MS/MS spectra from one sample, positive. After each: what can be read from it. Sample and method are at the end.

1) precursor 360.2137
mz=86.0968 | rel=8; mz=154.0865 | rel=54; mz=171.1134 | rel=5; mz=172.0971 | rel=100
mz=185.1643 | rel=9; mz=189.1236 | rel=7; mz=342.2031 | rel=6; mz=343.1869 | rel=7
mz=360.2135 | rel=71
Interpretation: Tentative composition C16H30N3O6+. (p = 0.81). Retention time: 55 s.
Peak assignments: 86.0968 = C5H12N+; 154.0865 = C8H12NO2+; 171.1134 = C8H15N2O2+; 172.0971 = C8H14NO3+; 185.1643 = C10H21N2O+; 189.1236 = C8H17N2O3+; 342.2031 = C16H28N3O5+ loss of H2O; 343.1869 = C16H27N2O6+ loss of NH3; 360.2135 = C16H30N3O6+ precursor

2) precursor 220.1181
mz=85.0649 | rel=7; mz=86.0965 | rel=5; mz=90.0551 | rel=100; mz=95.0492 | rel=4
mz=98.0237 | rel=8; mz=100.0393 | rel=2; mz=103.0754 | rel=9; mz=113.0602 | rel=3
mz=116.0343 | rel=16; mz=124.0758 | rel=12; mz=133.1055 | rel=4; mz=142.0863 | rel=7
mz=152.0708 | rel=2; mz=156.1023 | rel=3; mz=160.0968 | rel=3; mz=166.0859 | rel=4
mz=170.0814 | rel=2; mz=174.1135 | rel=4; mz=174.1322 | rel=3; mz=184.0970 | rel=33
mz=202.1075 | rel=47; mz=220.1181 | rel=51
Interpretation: Neutral formula C9H17NO5 ([M+H]+); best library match pantothenic acid, SMILES CC(C)(CO)C(O)C(=O)NCCC(=O)O. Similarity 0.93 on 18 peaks. Retention time: 36 s.
Peak assignments: 85.0649 = C5H9O+; 86.0965 = C5H12N+; 90.0551 = C3H8NO2+; 95.0492 = C6H7O+; 98.0237 = C4H4NO2+; 100.0393 = C4H6NO2+; 103.0754 = C5H11O2+ (*C(O)C(C)(C)CO); 113.0602 = C6H9O2+; 116.0343 = C4H6NO3+ (*C(=O)NCCC(=O)O); 124.0758 = C7H10NO+ loss of C2H8O4; 142.0863 = C7H12NO2+ loss of C2H6O3; 156.1023 = C8H14NO2+ loss of CH2O2 + H2O; 160.0968 = C7H14NO3+ (*CNC(=O)C(O)C(C)(C)CO); 166.0859 = C9H12NO2+ loss of 3 H2O; 174.1135 = C8H16NO3+ loss of CH2O2; 184.0970 = C9H14NO3+ loss of 2 H2O; 202.1075 = C9H16NO4+ loss of H2O; 220.1181 = C9H18NO5+ precursor

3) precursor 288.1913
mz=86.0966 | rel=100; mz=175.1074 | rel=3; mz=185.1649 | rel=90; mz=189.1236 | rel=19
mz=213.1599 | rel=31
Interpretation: C13H26N3O4+; most likely C13H25N3O4 as [M+H]+. No structure assigned. (p = 1.00). Retention time: 38 s.
Peak assignments: 86.0966 = C5H12N+; 185.1649 = C10H21N2O+; 189.1236 = C8H17N2O3+ loss of C5H9NO; 213.1599 = C11H21N2O2+ loss of C2H5NO2

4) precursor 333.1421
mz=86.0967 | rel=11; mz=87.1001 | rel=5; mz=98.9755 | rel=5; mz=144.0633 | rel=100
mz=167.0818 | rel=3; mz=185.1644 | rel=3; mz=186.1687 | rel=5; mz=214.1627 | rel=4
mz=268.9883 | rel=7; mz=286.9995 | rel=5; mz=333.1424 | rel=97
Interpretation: No annotation. Retention time: 60 s.

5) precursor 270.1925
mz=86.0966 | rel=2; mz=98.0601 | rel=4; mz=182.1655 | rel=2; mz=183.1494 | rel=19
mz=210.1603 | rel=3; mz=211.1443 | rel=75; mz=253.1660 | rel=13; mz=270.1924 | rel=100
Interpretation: The ion is C12H24N5O2+. (p = 1.00). Retention time: 56 s.
Peak assignments: 98.0601 = C5H8NO+; 183.1494 = C10H19N2O+ loss of C2H5N3O; 210.1603 = C11H20N3O+ loss of CH4N2O; 211.1443 = C11H19N2O2+ loss of CH5N3; 253.1660 = C12H21N4O2+ loss of NH3; 270.1924 = C12H24N5O2+ precursor

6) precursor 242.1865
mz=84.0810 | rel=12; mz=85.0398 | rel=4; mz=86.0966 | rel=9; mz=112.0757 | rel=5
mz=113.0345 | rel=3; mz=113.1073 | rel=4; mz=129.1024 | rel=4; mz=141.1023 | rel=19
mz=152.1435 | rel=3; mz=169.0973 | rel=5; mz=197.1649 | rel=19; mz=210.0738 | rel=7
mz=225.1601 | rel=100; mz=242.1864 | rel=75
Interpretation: C12H24N3O2+; most likely C12H23N3O2 as [M+H]+. No structure assigned. (p = 0.74). Retention time: 36 s.
Possible structures for C12H23N3O2 [M+H]+ (probability): 3-(4-aminobutyl)-6-(2-methylpropyl)piperazine-2,5-dione, CC(C)CC1NC(=O)C(CCCCN)NC1=O (0.40); 3-(4-aminobutyl)-6-[(2S)-butan-2-yl]piperazine-2,5-dione, CCC(C)C1NC(=O)C(CCCCN)NC1=O (in silico) (0.10); not listed (0.50)
Peak assignments: 84.0810 = C5H10N+; 86.0966 = C5H12N+; 112.0757 = C6H10NO+; 113.1073 = C6H13N2+; 129.1024 = C6H13N2O+; 141.1023 = C7H13N2O+; 169.0973 = C8H13N2O2+ loss of C4H11N; 197.1649 = C11H21N2O+ loss of CH3NO; 225.1601 = C12H21N2O2+ loss of NH3; 242.1864 = C12H24N3O2+ precursor

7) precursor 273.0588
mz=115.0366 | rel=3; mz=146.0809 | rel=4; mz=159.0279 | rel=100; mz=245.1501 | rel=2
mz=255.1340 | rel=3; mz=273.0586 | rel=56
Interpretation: Unassigned. Retention time: 37 s.

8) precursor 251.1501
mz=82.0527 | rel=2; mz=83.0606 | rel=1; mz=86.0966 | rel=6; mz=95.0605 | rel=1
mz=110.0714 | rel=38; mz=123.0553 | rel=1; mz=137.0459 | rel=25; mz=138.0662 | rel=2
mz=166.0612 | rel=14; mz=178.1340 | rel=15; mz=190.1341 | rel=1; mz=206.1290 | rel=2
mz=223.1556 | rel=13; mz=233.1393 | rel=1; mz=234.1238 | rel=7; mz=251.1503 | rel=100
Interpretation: The ion is C12H19N4O2+. (p = 1.00). Retention time: 39 s.
Peak assignments: 86.0966 = C5H12N+; 110.0714 = C5H8N3+; 137.0459 = C5H5N4O+; 138.0662 = C6H8N3O+; 166.0612 = C7H8N3O2+ loss of C5H11N; 178.1340 = C10H16N3+ loss of C2H3NO2; 206.1290 = C11H16N3O+ loss of CH3NO; 223.1556 = C11H19N4O+ loss of CO; 234.1238 = C12H16N3O2+ loss of NH3; 251.1503 = C12H19N4O2+ precursor

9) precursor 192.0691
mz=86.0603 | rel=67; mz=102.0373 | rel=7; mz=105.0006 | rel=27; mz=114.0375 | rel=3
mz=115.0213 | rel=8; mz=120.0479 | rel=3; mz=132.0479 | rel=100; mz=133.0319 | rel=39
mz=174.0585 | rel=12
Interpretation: The ion is C7H14NO3S+. Likely class: Carboxylic acids and derivatives. (p = 0.99). Retention time: 49 s.
Peak assignments: 86.0603 = C4H8NO+; 102.0373 = C4H8NS+ loss of C3H6O3; 105.0006 = C3H5O2S+ loss of C4H9NO; 115.0213 = C5H7OS+ loss of C2H7NO2; 132.0479 = C5H10NOS+ loss of C2H4O2; 133.0319 = C5H9O2S+ loss of C2H5NO; 174.0585 = C7H12NO2S+ loss of H2O

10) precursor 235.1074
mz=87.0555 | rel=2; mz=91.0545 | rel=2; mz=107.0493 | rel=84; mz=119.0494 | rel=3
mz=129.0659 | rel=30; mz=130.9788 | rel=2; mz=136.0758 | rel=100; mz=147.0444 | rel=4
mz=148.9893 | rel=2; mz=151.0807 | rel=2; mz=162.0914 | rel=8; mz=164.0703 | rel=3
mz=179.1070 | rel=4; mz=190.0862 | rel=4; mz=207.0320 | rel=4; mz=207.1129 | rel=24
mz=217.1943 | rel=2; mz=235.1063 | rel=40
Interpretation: The ion is C12H15N2O3+. (p = 1.00). Retention time: 38 s.
Peak assignments: 107.0493 = C7H7O+; 129.0659 = C5H9N2O2+; 136.0758 = C8H10NO+ loss of C4H5NO2; 147.0444 = C9H7O2+ loss of C3H8N2O; 162.0914 = C10H12NO+ loss of C2H3NO2; 207.1129 = C11H15N2O2+ loss of CO; 235.1063 = C12H15N2O3+ precursor

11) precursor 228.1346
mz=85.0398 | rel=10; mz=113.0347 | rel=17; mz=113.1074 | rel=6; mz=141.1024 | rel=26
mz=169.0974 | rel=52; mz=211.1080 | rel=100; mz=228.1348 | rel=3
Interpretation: C10H18N3O3+; most likely C10H17N3O3 as [M+H]+. No structure assigned. (p = 0.89). Retention time: 60 s.
Possible structures for C10H17N3O3 [M+H]+ (probability): Cordycedipeptide A, CCC(C)C1NC(=O)C(CC(N)=O)NC1=O (0.39); CC(C)CC1NC(=O)C(CC(N)=O)NC1=O (0.20); not listed (0.41)
Peak assignments: 85.0398 = C3H5N2O+; 113.0347 = C4H5N2O2+; 113.1074 = C6H13N2+; 141.1024 = C7H13N2O+ loss of C3H5NO2; 169.0974 = C8H13N2O2+ loss of C2H5NO; 211.1080 = C10H15N2O3+ loss of NH3; 228.1348 = C10H18N3O3+ precursor

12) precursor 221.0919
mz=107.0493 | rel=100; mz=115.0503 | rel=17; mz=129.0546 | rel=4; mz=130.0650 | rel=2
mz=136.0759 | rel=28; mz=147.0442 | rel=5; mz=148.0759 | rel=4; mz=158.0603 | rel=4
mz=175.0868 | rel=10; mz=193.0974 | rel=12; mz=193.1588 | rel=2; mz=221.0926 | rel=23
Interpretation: The ion is C11H13N2O3+. (p = 1.00). Retention time: 34 s.
Peak assignments: 107.0493 = C7H7O+; 115.0503 = C4H7N2O2+; 136.0759 = C8H10NO+ loss of C3H3NO2; 147.0442 = C9H7O2+ loss of C2H6N2O; 175.0868 = C10H11N2O+ loss of CH2O2; 193.0974 = C10H13N2O2+ loss of CO; 221.0926 = C11H13N2O3+ precursor

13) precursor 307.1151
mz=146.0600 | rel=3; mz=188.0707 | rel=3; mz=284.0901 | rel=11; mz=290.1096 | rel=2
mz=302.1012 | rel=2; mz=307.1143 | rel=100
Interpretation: No annotation. Retention time: 61 s.

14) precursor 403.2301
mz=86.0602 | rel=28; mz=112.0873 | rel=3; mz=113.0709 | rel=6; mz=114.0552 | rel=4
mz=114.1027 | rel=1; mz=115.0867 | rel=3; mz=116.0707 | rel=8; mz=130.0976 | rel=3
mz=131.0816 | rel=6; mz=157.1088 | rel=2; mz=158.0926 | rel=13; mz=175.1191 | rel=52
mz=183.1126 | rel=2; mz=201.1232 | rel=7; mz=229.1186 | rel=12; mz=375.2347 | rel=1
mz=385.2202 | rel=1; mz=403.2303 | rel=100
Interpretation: C16H31N6O6+; most likely C16H30N6O6 as [M+H]+. No structure assigned. (p = 0.96). Retention time: 34 s.
Peak assignments: 86.0602 = C4H8NO+; 112.0873 = C5H10N3+; 113.0709 = C5H9N2O+; 114.0552 = C5H8NO2+; 115.0867 = C5H11N2O+; 116.0707 = C5H10NO2+; 130.0976 = C5H12N3O+; 131.0816 = C5H11N2O2+; 158.0926 = C6H12N3O2+; 175.1191 = C6H15N4O2+; 201.1232 = C9H17N2O3+; 229.1186 = C10H17N2O4+; 403.2303 = C16H31N6O6+ precursor

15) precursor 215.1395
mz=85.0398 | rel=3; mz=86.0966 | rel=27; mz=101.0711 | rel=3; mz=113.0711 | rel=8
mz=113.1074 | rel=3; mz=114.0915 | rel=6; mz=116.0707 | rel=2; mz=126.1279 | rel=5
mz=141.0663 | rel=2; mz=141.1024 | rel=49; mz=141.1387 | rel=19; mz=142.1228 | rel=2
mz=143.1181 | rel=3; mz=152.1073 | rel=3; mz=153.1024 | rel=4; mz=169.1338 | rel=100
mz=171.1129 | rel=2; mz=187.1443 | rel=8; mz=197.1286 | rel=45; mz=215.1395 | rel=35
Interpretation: The ion is C10H19N2O3+. (p = 1.00). Retention time: 41 s.
Peak assignments: 86.0966 = C5H12N+; 113.0711 = C5H9N2O+; 114.0915 = C6H12NO+; 126.1279 = C8H16N+ loss of C2H3NO3; 141.1024 = C7H13N2O+ loss of C3H6O2; 141.1387 = C8H17N2+ loss of C2H2O3; 169.1338 = C9H17N2O+ loss of CH2O2; 187.1443 = C9H19N2O2+ loss of CO; 197.1286 = C10H17N2O2+ loss of H2O; 215.1395 = C10H19N2O3+ precursor

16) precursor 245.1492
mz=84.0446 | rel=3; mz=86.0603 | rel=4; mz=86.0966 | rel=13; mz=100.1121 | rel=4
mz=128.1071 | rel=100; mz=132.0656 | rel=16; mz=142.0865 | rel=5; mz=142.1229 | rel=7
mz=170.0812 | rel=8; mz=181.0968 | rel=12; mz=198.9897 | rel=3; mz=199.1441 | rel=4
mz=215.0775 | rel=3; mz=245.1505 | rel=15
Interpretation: C11H21N2O4+; most likely C11H20N2O4 as [M+H]+. No structure assigned. Likely class: Carboxylic acids and derivatives. (p = 0.95). Retention time: 39 s.
Peak assignments: 86.0603 = C4H8NO+; 86.0966 = C5H12N+; 128.1071 = C7H14NO+; 132.0656 = C5H10NO3+; 142.0865 = C7H12NO2+; 142.1229 = C8H16NO+; 170.0812 = C8H12NO3+ loss of C3H9NO; 181.0968 = C9H13N2O2+ loss of C2H8O2; 199.1441 = C10H19N2O2+ loss of CH2O2; 245.1505 = C11H21N2O4+ precursor

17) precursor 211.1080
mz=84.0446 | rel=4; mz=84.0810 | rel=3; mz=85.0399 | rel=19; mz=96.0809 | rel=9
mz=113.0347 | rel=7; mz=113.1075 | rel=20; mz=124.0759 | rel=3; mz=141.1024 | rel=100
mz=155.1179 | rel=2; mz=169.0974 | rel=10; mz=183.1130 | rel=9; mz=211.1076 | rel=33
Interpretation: The ion is C10H15N2O3+. (p = 0.96). Retention time: 53 s.
Possible structures (probability): CC(C)CC1NC(=O)C(CC(=O)O)NC1=O as [M+H-H2O]+ (0.25); 1-acetyl-3-(2-methylpropylidene)piperazine-2,5-dione, CC(=O)N1CC(=O)NC(=CC(C)C)C1=O as [M+H]+ (0.08); not listed (0.67)
Peak assignments: 85.0399 = C3H5N2O+; 96.0809 = C6H10N+; 113.0347 = C4H5N2O2+ loss of C6H10O; 113.1075 = C6H13N2+ loss of C4H2O3; 141.1024 = C7H13N2O+ loss of C3H2O2; 169.0974 = C8H13N2O2+ loss of C2H2O; 183.1130 = C9H15N2O2+ loss of CO; 211.1076 = C10H15N2O3+ precursor

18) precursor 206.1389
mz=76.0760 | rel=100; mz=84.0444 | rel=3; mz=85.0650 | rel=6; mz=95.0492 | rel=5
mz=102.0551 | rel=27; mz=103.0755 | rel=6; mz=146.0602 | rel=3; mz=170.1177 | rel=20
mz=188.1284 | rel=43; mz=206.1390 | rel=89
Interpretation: Level 2: Dexpanthenol | C9H19NO4 | [M+H]+ | O=C(NCCCO)C(O)C(C)(C)CO. Retention time: 36 s.
Peak assignments: 76.0760 = C3H10NO+; 84.0444 = C4H6NO+; 85.0650 = C5H9O+; 95.0492 = C6H7O+; 102.0551 = C4H8NO2+ (*C(=O)NCCCO); 103.0755 = C5H11O2+ (*C(O)C(C)(C)CO); 170.1177 = C9H16NO2+ loss of 2 H2O; 188.1284 = C9H18NO3+ loss of H2O; 206.1390 = C9H20NO4+ precursor

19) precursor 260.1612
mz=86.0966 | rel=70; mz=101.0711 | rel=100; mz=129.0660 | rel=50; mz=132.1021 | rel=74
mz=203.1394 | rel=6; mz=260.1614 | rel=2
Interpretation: C11H22N3O4+; most likely C11H21N3O4 as [M+H]+. No structure assigned. (p = 0.99). Retention time: 51 s.
Peak assignments: 86.0966 = C5H12N+; 101.0711 = C4H9N2O+; 129.0660 = C5H9N2O2+; 132.1021 = C6H14NO2+; 203.1394 = C9H19N2O3+ loss of C2H3NO; 260.1614 = C11H22N3O4+ precursor

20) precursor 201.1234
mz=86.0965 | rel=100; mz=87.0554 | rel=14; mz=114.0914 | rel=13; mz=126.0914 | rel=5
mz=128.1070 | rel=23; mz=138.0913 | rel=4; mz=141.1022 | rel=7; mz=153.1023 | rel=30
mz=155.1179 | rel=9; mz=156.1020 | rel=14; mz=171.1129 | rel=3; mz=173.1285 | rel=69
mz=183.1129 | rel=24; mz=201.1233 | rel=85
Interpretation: C9H17N2O3+; most likely C9H16N2O3 as [M+H]+. No structure assigned. Likely class: Carboxylic acids and derivatives. (p = 0.96). Retention time: 38 s.
Possible structures for C9H16N2O3 [M+H]+ (probability): CC(C)CC1N=C(O)C(CO)N=C1O (0.30); Cyclo-(Ile-Ser), CCC(C)C1NC(=O)C(CO)NC1=O (0.26); not listed (0.44)
Peak assignments: 86.0965 = C5H12N+; 87.0554 = C3H7N2O+; 114.0914 = C6H12NO+ loss of C3H5NO2; 126.0914 = C7H12NO+ loss of C2H5NO2; 128.1070 = C7H14NO+ loss of C2H3NO2; 138.0913 = C8H12NO+ loss of CH5NO2; 141.1022 = C7H13N2O+ loss of C2H4O2; 153.1023 = C8H13N2O+ loss of CH4O2; 155.1179 = C8H15N2O+ loss of CH2O2; 156.1020 = C8H14NO2+ loss of CH3NO; 173.1285 = C8H17N2O2+ loss of CO; 183.1129 = C9H15N2O2+ loss of H2O; 201.1233 = C9H17N2O3+ precursor

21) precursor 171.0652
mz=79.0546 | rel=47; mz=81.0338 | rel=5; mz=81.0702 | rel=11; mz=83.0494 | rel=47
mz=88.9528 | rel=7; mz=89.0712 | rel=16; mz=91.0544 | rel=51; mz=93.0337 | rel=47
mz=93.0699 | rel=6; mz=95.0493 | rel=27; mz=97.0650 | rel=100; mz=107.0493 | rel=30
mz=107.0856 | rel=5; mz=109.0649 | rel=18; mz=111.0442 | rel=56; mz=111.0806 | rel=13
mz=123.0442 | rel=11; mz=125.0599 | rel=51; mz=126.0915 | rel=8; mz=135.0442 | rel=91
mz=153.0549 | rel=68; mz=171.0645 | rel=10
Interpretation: The ion is C8H11O4+. (p = 1.00). Retention time: 46 s.
Peak assignments: 79.0546 = C6H7+ loss of C2H4O4; 81.0338 = C5H5O+ loss of C3H6O3; 81.0702 = C6H9+ loss of C2H2O4; 83.0494 = C5H7O+ loss of C3H4O3; 91.0544 = C7H7+ loss of CH4O4; 93.0337 = C6H5O+ loss of C2H6O3; 93.0699 = C7H9+ loss of CH2O4; 95.0493 = C6H7O+ loss of C2H4O3; 97.0650 = C6H9O+ loss of C2H2O3; 107.0493 = C7H7O+ loss of CH2O2 + H2O; 109.0649 = C7H9O+ loss of CH2O3; 111.0442 = C6H7O2+ loss of C2H4O2; 123.0442 = C7H7O2+ loss of CH4O2; 125.0599 = C7H9O2+ loss of CH2O2; 135.0442 = C8H7O2+ loss of 2 H2O; 153.0549 = C8H9O3+ loss of H2O; 171.0645 = C8H11O4+ precursor

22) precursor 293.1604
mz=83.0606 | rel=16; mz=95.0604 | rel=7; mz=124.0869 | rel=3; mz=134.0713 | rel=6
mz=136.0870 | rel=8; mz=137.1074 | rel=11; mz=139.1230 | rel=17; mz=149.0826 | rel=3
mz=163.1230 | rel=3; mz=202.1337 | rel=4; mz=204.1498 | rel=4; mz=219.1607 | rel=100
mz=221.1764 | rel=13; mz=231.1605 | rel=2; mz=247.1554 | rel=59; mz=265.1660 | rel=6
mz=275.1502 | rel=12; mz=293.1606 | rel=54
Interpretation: The ion is C14H21N4O3+. (p = 0.99). Retention time: 57 s.
Possible structures for C14H20N4O3 [M+H]+ (probability): CC(C)CC1NC=CN(C(Cc2cnc[nH]2)C(=O)O)C1=O (in silico) (0.10); not listed (0.90)
Peak assignments: 83.0606 = C4H7N2+; 95.0604 = C5H7N2+; 134.0713 = C7H8N3+; 136.0870 = C7H10N3+; 137.1074 = C8H13N2+; 139.1230 = C8H15N2+; 202.1337 = C12H16N3+ loss of C2H5NO3; 204.1498 = C12H18N3+ loss of C2H3NO3; 219.1607 = C12H19N4+ loss of C2H2O3; 221.1764 = C12H21N4+ loss of C2O3; 247.1554 = C13H19N4O+ loss of CH2O2; 265.1660 = C13H21N4O2+ loss of CO; 275.1502 = C14H19N4O2+ loss of H2O; 293.1606 = C14H21N4O3+ precursor

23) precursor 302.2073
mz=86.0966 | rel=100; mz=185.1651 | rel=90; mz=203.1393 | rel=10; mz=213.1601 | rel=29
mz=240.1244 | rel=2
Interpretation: C14H28N3O4+; most likely C14H27N3O4 as [M+H]+. No structure assigned. (p = 0.97). Retention time: 47 s.
Peak assignments: 86.0966 = C5H12N+; 185.1651 = C10H21N2O+; 203.1393 = C9H19N2O3+ loss of C5H9NO; 213.1601 = C11H21N2O2+ loss of C3H7NO2

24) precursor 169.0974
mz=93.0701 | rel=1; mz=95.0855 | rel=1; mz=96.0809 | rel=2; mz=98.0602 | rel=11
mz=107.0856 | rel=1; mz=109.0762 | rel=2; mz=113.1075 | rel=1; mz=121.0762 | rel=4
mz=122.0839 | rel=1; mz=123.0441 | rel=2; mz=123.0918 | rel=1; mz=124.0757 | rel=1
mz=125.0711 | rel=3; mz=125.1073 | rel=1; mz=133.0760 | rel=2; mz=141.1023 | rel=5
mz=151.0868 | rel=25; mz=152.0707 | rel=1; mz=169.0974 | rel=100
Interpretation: The ion is C8H13N2O2+. (p = 1.00). Retention time: 35 s.
Peak assignments: 93.0701 = C7H9+ loss of CH4N2O2; 96.0809 = C6H10N+ loss of C2H3NO2; 98.0602 = C5H8NO+ loss of C3H5NO; 109.0762 = C6H9N2+ loss of C2H4O2; 121.0762 = C7H9N2+ loss of CH4O2; 123.0441 = C7H7O2+ loss of CH6N2; 124.0757 = C7H10NO+ loss of CH3NO; 125.0711 = C6H9N2O+ loss of C2H4O; 133.0760 = C8H9N2+ loss of 2 H2O; 141.1023 = C7H13N2O+ loss of CO; 151.0868 = C8H11N2O+ loss of H2O; 152.0707 = C8H10NO2+ loss of NH3; 169.0974 = C8H13N2O2+ precursor

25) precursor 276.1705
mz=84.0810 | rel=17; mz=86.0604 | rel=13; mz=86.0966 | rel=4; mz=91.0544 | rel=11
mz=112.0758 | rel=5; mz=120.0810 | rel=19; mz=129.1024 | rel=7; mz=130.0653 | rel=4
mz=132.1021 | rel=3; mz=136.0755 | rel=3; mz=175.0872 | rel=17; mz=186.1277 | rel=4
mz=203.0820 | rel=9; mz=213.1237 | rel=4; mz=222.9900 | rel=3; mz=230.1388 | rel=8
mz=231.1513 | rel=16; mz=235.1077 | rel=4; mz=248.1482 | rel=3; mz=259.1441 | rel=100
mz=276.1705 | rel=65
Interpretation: The ion is C15H22N3O2+. (p = 1.00). Retention time: 40 s.
Possible structures for C15H21N3O2 [M+H]+ (probability): 3-(4-aminobutyl)-6-benzylpiperazine-2,5-dione, NCCCCC1NC(=O)C(Cc2ccccc2)NC1=O (0.41); not listed (0.59)
Peak assignments: 84.0810 = C5H10N+; 86.0604 = C4H8NO+; 91.0544 = C7H7+; 112.0758 = C6H10NO+; 120.0810 = C8H10N+; 129.1024 = C6H13N2O+; 130.0653 = C9H8N+; 175.0872 = C10H11N2O+; 186.1277 = C13H16N+ loss of C2H6N2O2; 203.0820 = C11H11N2O2+ loss of C4H11N; 259.1441 = C15H19N2O2+ loss of NH3; 276.1705 = C15H22N3O2+ precursor

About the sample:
Sample origin: Amycolatopsis
MS platform: Q-Exactive
Preparation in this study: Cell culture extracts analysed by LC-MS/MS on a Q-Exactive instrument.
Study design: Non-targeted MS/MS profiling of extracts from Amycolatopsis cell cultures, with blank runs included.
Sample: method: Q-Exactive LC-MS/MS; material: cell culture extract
Data set: Amycolatopsis Extracts
Repository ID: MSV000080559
